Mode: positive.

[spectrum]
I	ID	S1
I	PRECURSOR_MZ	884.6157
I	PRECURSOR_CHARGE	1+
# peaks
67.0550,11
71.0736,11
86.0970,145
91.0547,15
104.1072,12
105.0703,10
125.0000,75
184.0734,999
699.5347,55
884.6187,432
Level 3: PC 44:9 | C52H86NO8P | [M+H]+. Sum composition; the individual chains are not resolved. Elutes at 17.6 min.

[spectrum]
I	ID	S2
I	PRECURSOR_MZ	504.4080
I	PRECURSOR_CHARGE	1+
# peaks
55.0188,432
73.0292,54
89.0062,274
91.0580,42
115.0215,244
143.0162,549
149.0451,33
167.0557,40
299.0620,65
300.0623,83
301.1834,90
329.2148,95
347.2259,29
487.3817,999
No annotation. Elutes at 17.6 min.

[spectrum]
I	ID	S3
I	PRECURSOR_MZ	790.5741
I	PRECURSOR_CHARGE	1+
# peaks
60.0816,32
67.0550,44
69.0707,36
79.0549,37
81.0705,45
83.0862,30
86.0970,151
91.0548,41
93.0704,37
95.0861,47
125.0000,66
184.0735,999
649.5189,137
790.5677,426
Level 3: PC O-38:7 | C46H80NO7P | [M+H]+. Sum composition; the individual chains are not resolved. Elutes at 17.7 min.

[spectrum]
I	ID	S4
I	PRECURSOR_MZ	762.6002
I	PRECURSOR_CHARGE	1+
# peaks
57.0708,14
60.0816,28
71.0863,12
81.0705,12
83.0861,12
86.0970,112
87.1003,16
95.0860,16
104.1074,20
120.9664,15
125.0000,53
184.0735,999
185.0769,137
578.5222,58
[M+H]+ of PC 34:0, C42H84NO8P (rule-based lipid annotation). Only the total of carbons and double bonds is known. Elutes at 17.7 min.

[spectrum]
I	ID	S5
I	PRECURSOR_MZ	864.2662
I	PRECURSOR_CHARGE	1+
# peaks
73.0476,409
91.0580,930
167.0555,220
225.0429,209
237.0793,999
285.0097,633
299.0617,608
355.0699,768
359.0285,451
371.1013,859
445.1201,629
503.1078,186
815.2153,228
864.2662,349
No confident match or formula. Elutes at 17.7 min.

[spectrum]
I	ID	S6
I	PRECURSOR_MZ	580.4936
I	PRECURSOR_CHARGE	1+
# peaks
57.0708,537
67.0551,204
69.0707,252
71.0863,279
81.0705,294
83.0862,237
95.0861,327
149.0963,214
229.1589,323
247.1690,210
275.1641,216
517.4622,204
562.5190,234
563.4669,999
Ion formula probably C35H66NO5+. Confidence 0.83. Elutes at 17.7 min.

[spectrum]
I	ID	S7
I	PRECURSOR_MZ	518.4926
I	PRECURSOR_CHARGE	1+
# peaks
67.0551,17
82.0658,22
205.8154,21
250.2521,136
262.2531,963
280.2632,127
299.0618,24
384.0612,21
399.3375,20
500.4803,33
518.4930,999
Ion C34H64NO2+, likely [M+H-H2O]+ of C34H65NO3; structure open. Confidence 0.97. Elutes at 17.7 min.

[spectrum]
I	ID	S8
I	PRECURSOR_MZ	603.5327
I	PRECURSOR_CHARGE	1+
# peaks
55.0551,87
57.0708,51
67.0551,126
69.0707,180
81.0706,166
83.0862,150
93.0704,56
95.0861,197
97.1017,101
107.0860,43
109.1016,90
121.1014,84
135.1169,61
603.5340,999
Ion C39H71O4+, likely [M+H-H2O]+ of C39H72O5; structure open. Class: Glycerolipids. Confidence 0.95. Elutes at 17.7 min.

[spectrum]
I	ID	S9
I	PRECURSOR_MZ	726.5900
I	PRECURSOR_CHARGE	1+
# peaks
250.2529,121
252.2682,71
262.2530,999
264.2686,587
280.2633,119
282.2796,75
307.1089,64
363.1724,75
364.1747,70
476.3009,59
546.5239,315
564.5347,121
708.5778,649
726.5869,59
hexosylceramide; HexCer 36:2;O2; C42H79NO8; [M+H]+. Only the total of carbons and double bonds is known. Elutes at 17.7 min.

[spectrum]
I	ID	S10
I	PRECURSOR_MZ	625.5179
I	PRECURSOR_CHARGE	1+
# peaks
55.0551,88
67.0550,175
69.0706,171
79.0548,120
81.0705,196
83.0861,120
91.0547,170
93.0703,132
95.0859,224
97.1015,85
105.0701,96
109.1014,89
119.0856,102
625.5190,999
Ion C41H69O4+, likely [M+H-H2O]+ of C41H70O5; structure open. Confidence 0.91. Elutes at 17.7 min.

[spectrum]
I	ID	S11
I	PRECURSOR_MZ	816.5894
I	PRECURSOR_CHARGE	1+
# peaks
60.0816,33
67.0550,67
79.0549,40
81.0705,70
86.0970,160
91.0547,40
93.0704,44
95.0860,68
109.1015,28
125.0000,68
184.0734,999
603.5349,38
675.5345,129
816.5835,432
Lipid: PC O-40:8 (C48H82NO7P, [M+H]+). Only the total of carbons and double bonds is known. Elutes at 17.7 min.

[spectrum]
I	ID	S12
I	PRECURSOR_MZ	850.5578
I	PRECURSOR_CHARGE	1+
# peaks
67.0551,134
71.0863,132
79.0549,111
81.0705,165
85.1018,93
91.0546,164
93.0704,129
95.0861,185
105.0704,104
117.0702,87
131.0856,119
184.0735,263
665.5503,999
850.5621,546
phosphatidylserine; PS 41:6; C47H80NO10P; [M+H]+. Only the total of carbons and double bonds is known. Elutes at 17.7 min.

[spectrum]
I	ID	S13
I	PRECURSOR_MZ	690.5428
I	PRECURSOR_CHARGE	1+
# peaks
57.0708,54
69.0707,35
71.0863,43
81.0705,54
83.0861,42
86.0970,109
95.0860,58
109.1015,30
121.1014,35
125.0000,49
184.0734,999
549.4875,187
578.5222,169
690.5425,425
Lipid: PC O-30:1 (C38H76NO7P, [M+H]+). Only the total of carbons and double bonds is known. Elutes at 17.7 min.

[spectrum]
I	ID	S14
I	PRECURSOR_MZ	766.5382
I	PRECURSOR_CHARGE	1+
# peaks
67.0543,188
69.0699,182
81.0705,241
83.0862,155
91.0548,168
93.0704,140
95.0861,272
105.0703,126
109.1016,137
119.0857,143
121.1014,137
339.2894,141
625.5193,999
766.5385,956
PE 38:5, C43H76NO8P, [M+H]+; phosphatidylethanolamine by its class-specific fragments. Only the total of carbons and double bonds is known. Elutes at 17.7 min.

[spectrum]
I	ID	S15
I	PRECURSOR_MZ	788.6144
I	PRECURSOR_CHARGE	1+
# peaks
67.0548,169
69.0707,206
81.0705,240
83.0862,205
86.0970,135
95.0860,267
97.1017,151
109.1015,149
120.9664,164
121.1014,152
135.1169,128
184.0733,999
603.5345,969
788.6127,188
Lipid: PC 36:1 (C44H86NO8P, [M+H]+). Sum composition; the individual chains are not resolved. Elutes at 17.7 min.

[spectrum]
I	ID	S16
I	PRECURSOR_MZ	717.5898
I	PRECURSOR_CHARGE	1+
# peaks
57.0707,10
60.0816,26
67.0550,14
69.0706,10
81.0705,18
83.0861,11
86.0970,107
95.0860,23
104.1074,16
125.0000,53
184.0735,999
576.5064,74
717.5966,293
Level 3: SM 35:1;O2 | C40H81N2O6P | [M+H]+. Only the total of carbons and double bonds is known. Elutes at 17.8 min.

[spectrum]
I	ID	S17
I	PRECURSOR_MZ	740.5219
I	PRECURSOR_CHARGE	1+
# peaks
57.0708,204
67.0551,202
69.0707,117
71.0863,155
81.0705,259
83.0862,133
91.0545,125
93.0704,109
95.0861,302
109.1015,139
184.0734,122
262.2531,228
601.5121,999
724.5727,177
Composition C41H75NO8P+; not identified further. Confidence 0.99. Elutes at 17.8 min.

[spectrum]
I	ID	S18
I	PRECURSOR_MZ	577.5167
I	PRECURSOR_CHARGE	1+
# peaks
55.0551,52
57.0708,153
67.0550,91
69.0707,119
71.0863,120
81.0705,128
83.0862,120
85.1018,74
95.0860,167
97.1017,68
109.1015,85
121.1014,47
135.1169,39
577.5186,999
Composition C37H69O4+; not identified further. Confidence 1.00. Elutes at 17.8 min.

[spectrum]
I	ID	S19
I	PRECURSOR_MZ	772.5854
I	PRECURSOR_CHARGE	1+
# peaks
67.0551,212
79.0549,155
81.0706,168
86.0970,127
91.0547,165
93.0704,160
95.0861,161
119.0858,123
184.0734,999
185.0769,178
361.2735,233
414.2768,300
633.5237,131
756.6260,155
Ion formula probably C43H83NO8P+. Confidence 0.59. Elutes at 17.8 min.

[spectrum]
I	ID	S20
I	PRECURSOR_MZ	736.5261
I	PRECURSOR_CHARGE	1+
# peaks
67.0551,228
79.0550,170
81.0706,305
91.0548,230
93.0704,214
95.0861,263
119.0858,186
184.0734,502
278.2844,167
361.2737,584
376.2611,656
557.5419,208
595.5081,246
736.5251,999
Unassigned. Elutes at 17.8 min.

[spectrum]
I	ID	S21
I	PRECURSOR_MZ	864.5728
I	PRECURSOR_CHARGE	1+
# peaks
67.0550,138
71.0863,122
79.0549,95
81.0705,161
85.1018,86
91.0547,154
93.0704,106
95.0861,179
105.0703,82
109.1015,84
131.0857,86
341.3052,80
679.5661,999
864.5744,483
Fragments are those of a phosphatidylserine. Mass fits PS 42:6, C48H82NO10P, as [M+H]+. Elutes at 17.8 min.

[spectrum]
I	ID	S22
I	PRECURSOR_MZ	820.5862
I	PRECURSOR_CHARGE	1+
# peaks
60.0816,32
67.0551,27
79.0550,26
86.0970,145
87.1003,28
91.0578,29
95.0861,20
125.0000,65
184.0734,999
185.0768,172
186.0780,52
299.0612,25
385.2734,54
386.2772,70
Composition C47H83NO8P+; not identified further. Confidence 0.99. Elutes at 17.8 min.

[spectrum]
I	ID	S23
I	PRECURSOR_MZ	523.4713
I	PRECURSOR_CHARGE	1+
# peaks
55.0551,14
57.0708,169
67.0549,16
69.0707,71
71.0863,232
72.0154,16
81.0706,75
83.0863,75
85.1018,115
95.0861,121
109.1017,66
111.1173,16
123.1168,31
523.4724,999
Composition C33H63O4+; not identified further. Class: Glycerolipids. Confidence 1.00. Elutes at 17.8 min.

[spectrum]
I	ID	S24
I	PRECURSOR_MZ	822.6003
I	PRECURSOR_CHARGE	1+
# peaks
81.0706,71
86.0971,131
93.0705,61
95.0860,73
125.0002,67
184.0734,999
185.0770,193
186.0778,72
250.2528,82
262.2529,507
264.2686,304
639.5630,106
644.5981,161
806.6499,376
Composition C47H85NO8P+; not identified further. Class: Glycerophospholipids. Confidence 0.94. Elutes at 17.9 min.

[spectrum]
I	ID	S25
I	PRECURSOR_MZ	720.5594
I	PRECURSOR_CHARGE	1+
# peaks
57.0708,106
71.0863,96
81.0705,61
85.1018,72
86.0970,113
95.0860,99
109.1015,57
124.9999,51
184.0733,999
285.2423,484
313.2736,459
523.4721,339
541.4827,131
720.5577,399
Precursor ion composition C39H78NO10+; no structure assigned. Elutes at 17.9 min.

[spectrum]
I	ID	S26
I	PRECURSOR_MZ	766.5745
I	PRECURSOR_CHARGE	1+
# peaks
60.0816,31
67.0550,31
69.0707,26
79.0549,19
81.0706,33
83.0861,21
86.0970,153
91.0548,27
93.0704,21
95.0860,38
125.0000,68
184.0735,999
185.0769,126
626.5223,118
[M+H]+ of PC O-36:5, C44H80NO7P (rule-based lipid annotation). Elutes at 17.9 min.

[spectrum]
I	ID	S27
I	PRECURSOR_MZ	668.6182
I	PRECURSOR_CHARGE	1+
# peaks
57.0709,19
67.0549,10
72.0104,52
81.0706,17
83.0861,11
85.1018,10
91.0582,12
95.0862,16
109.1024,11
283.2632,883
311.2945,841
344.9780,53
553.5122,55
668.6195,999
Ion formula probably C41H82NO5+. Elutes at 17.9 min.

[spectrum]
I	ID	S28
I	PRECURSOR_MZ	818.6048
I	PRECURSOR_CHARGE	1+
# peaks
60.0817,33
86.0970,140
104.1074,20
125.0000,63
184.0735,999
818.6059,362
[M+H]+ of PC O-40:7, C48H84NO7P (rule-based lipid annotation). Elutes at 17.9 min.

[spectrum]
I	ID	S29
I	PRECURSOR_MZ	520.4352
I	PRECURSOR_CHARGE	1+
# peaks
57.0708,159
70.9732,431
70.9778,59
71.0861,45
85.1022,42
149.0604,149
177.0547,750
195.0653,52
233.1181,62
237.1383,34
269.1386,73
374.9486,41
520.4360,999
Ion C32H58NO4+, likely [M+NH4]+ of C32H54O4; structure open. Confidence 0.94. Elutes at 17.9 min.

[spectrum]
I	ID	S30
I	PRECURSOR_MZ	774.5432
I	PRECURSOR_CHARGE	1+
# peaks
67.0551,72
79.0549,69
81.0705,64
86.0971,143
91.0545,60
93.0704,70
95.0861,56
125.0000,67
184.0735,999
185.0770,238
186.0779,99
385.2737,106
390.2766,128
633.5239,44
Composition C45H77NO7P+; not identified further. Class: Glycerophospholipids. Confidence 0.99. Elutes at 17.9 min.

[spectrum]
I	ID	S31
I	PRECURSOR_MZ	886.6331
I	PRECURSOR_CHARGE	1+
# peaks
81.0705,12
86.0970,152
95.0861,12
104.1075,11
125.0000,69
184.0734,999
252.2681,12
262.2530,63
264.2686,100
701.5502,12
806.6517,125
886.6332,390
Lipid: PC 44:8 (C52H88NO8P, [M+H]+). Only the total of carbons and double bonds is known. Elutes at 17.9 min.

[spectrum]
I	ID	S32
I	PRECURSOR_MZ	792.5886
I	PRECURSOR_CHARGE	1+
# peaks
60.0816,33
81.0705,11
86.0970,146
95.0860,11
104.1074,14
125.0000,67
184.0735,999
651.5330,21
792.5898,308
ether phosphatidylcholine; PC O-38:6; C46H82NO7P; [M+H]+. Elutes at 17.9 min.

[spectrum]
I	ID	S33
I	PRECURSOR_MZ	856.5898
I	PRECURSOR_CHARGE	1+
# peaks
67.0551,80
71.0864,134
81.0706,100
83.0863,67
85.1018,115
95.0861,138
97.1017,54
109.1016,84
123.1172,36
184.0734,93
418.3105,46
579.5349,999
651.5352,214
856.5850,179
Level 3: PI 34:0 | C43H83O13P | [M+NH4]+. Sum composition; the individual chains are not resolved. Elutes at 17.9 min.

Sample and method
Organism or sample type: Mus musculus
Instrument: Q Exactive
Sample metadata: method: reverse phase LC, Q Exactive, positive mode; genotype: wild type; material: whole brain; extract: chloroform lipid extract, 3x diluted
Project: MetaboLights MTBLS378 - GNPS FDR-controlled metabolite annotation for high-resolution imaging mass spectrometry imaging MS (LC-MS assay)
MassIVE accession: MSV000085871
